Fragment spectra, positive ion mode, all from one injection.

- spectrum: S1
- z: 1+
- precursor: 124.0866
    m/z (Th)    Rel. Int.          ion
     42.0334          999 C2H4N+ (C4H6N2 lost)
     59.0601           72 C2H7N2+ (C4H3N lost)
     66.0346          137 C4H4N+ (C2H6N2 lost)
     67.9363           36
     83.0606          898 C4H7N2+ (C2H3N lost)
     96.0819           99
    107.0588           95
    124.0866          782 C6H10N3+ precursor
//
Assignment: Ion formula C6H10N3+; adduct and structure open. Eluted at 7.9 min.

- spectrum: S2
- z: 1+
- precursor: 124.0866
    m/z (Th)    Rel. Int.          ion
     42.0331          863 C2H4N+ (C4H6N2 lost)
     55.9336           78
     67.9347           62
     81.9368           30
     83.0603          664 C4H7N2+ (C2H3N lost)
    107.0600          148 C6H7N2+ (NH3 lost)
    124.0869          999 C6H10N3+ precursor
//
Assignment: Ion formula C6H10N3+; adduct and structure open. Eluted at 8.1 min.

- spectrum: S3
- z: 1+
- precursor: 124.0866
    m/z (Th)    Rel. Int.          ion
     42.0330          594 C2H4N+ (C4H6N2 lost)
     56.9338           19
     66.0337          159 C4H4N+ (C2H6N2 lost)
     67.9233           22
     67.9332           84
     81.9052           36
     82.9405           78
     83.0604          623 C4H7N2+ (C2H3N lost)
     83.1126           22
    107.0594           90 C6H7N2+ (NH3 lost)
    107.1004           17
    124.0863          999 C6H10N3+ precursor
//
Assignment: Ion formula C6H10N3+; adduct and structure open. Eluted at 8.3 min.

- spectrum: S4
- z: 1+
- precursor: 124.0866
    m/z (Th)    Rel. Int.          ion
     42.0333          999 C2H4N+ (C4H6N2 lost)
     43.0282           47
     55.9361           29
     56.9338           25
     66.0329          125 C4H4N+ (C2H6N2 lost)
     78.0335          100 C5H4N+ (CH6N2 lost)
//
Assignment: Likely formula C6H9N3 ([M+H]+, ion C6H10N3+). Eluted at 8.2 min.
Chance of each structure for C6H9N3 [M+H]+: 2,4,6-trimethyl-1,3,5-triazine, Cc1nc(C)nc(C)n1, p=0.17; 2-amino-4,6-dimethylpyrimidine, Cc1cc(C)nc(N)n1, p=0.05; Cyanomethine, Cc1cc(N)nc(C)n1, p=0.04; none of these, p=0.74

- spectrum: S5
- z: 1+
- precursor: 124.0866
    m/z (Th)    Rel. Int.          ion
     42.0333          893 C2H4N+ (C4H6N2 lost)
     53.0376           58 C4H5+ (C2H5N3 lost)
     55.9342           71
     64.9779           37
     83.0609          697 C4H7N2+ (C2H3N lost)
    107.0605          237 C6H7N2+ (NH3 lost)
    124.0873          999 C6H10N3+ precursor
//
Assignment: Ion formula C6H10N3+; adduct and structure open. Eluted at 8.3 min.

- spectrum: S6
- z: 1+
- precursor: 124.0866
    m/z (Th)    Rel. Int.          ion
     42.0331          748 C2H4N+ (C4H6N2 lost)
     42.0568           15
     66.0330           25
     83.0602          761 C4H7N2+ (C2H3N lost)
    124.0867          999 C6H10N3+ precursor
//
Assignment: Ion formula C6H10N3+; adduct and structure open. Eluted at 7.8 min.

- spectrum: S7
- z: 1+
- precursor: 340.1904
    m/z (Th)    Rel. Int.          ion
     98.0222           40
    133.0654           33     C9H9O+
    154.0615           35
    216.0650          812 C12H10NO3+ (C9H16 lost)
    216.1314           23
    230.0804          223 C13H12NO3+ (C8H14 lost)
    231.0851           22
    242.0796           19
    244.0949          157
    256.0952           53 C15H14NO3+ (C6H12 lost)
    258.1127          110 C15H16NO3+ (C6H10 lost)
    326.0766           52
    340.1921          999 C21H26NO3+ precursor
//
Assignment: Ion formula C21H26NO3+; adduct and structure open. Eluted at 8.1 min.

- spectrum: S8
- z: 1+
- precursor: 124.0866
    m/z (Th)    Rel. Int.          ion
     42.0331          999 C2H4N+ (C4H6N2 lost)
     42.0587           28
     66.0337           31
     67.9352           79
     78.0390           38
     83.0605          692 C4H7N2+ (C2H3N lost)
    107.0599          134 C6H7N2+ (NH3 lost)
    124.0864          497 C6H10N3+ precursor
//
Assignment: Ion formula C6H10N3+; adduct and structure open. Eluted at 8.0 min.

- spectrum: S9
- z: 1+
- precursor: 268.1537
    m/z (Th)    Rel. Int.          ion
     57.0685           26
    127.0728           94
    145.0976           45
    167.0700          198 C9H11O3+ (C5H11NO lost)
    177.1254           58
    180.9771           51
    184.0956          113 C9H14NO3+ (C5H8O lost)
    189.1235           29
    194.1202           65
    195.0641          150 C10H11O4+ (C4H11N lost)
    217.9397          100
    218.1176           67 C13H16NO2+ (CH6O2 lost)
    222.0888           35
    223.1329          148 C13H19O3+ (CH3NO lost)
    233.1153           39
    249.9814           24
    250.1424          217 C14H20NO3+ (H2O lost)
    251.1269          999 C14H19O4+ (NH3 lost)
    268.1532          771 C14H22NO4+ precursor
//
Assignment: Ion formula C14H22NO4+; adduct and structure open. Eluted at 7.8 min.

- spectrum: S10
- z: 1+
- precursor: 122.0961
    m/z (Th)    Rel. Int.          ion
     53.0376          112 C4H5+ (C4H7N lost)
     55.0539           72 C4H7+ (C4H5N lost)
     65.0368          118
     79.0535           19 C6H7+ (C2H5N lost)
     81.0694          191 C6H9+ (C2H3N lost)
     81.1036            6
     82.0655           27 C5H8N+ (C3H4 lost)
     85.0129           83
    106.0658           61 C7H8N+ (CH4 lost)
    107.0700           28
    122.0961          999 C8H12N+ precursor
//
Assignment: Ion formula C8H12N+; adduct and structure open. Likely class: Pyridines and derivatives. Eluted at 8.0 min.

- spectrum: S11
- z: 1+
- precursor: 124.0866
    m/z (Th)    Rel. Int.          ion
     42.0335          999 C2H4N+ (C4H6N2 lost)
     55.9340          101
     66.0339           63 C4H4N+ (C2H6N2 lost)
     67.0402           36
     83.0604          428 C4H7N2+ (C2H3N lost)
    107.0606          238 C6H7N2+ (NH3 lost)
    124.0873          895 C6H10N3+ precursor
//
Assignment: Ion formula C6H10N3+; adduct and structure open. Eluted at 8.2 min.

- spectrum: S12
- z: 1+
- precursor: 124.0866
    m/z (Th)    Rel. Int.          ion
     42.0330          739 C2H4N+ (C4H6N2 lost)
     55.9327           44
     66.0335          203 C4H4N+ (C2H6N2 lost)
     67.9347           42
     83.0600          706 C4H7N2+ (C2H3N lost)
     83.1074           17
    107.0589          199
    124.0871          999 C6H10N3+ precursor
//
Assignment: Ion formula C6H10N3+; adduct and structure open. Eluted at 7.9 min.

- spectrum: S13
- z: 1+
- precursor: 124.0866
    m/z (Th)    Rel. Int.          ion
     42.0330          149 C2H4N+ (C4H6N2 lost)
     43.0169           13
     68.0118           22
     79.9855           10
     82.0282           26
     83.0604          210 C4H7N2+ (C2H3N lost)
    107.0583           14
    113.9623           11
    124.0867          999 C6H10N3+ precursor
//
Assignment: Ion formula C6H10N3+; adduct and structure open. Eluted at 7.9 min.

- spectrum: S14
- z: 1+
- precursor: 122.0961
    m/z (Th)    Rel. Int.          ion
     41.0386          590 C3H5+ (C5H7N lost)
     42.0333          720 C2H4N+ (C6H8 lost)
     51.0223          736 C4H3+ (C4H9N lost)
     51.0531           47
     53.0388          662 C4H5+ (C4H7N lost)
     53.0669           34
     77.0386          655 C6H5+ (C2H7N lost)
     79.0537          999 C6H7+ (C2H5N lost)
     94.0640          894 C6H8N+ (C2H4 lost)
     94.0931           50
     94.1140           36
    106.0648          382 C7H8N+ (CH4 lost)
    106.0934           40
    120.0811          153
//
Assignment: Ion formula C8H12N+; adduct and structure open. Likely class: Pyridines and derivatives. Eluted at 8.0 min.

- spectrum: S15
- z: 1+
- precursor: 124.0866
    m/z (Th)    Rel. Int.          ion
     42.0334          432 C2H4N+ (C4H6N2 lost)
     42.0589           23
     56.9640           23
     66.0337           50 C4H4N+ (C2H6N2 lost)
     67.9338           56
     83.0603          578 C4H7N2+ (C2H3N lost)
     83.0967           16
     83.1171           37
     96.0443           46
    107.0582           50
    124.0878          999 C6H10N3+ precursor
//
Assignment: Ion formula C6H10N3+; adduct and structure open. Eluted at 7.9 min.

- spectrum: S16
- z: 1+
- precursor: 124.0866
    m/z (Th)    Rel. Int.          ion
     42.0332          924 C2H4N+ (C4H6N2 lost)
     43.0278           48
     66.0323           55
     67.0520           32
     67.9346           36
     83.0598          999 C4H7N2+ (C2H3N lost)
    107.0596           43 C6H7N2+ (NH3 lost)
    124.0865          692 C6H10N3+ precursor
//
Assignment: Ion formula C6H10N3+; adduct and structure open. Eluted at 8.1 min.

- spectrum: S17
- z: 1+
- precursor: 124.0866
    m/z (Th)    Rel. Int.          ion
     42.0333          999 C2H4N+ (C4H6N2 lost)
     55.9340          104
     80.0493           49 C5H6N+ (CH4N2 lost)
     83.0598          554 C4H7N2+ (C2H3N lost)
    124.0867          731 C6H10N3+ precursor
//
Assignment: Ion formula C6H10N3+; adduct and structure open. Eluted at 8.1 min.

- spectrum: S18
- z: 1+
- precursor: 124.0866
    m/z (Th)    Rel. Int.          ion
     42.0331          999 C2H4N+ (C4H6N2 lost)
     67.9348           35
     83.0608          479 C4H7N2+ (C2H3N lost)
    107.0613           72
    124.0868          357 C6H10N3+ precursor
//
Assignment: Ion formula C6H10N3+; adduct and structure open. Eluted at 8.2 min.

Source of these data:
Organism or sample type: Aspergillus section Flavi
Acquired on: Agilent Quadrupole Time-of-Flight LC/MS
Sample: extract: isopropanol:ethyl acetate (1:3) with 1% formic acid; medium: Czapek yeast agar (CYA); material: agar culture plugs; time: 7 days
Project: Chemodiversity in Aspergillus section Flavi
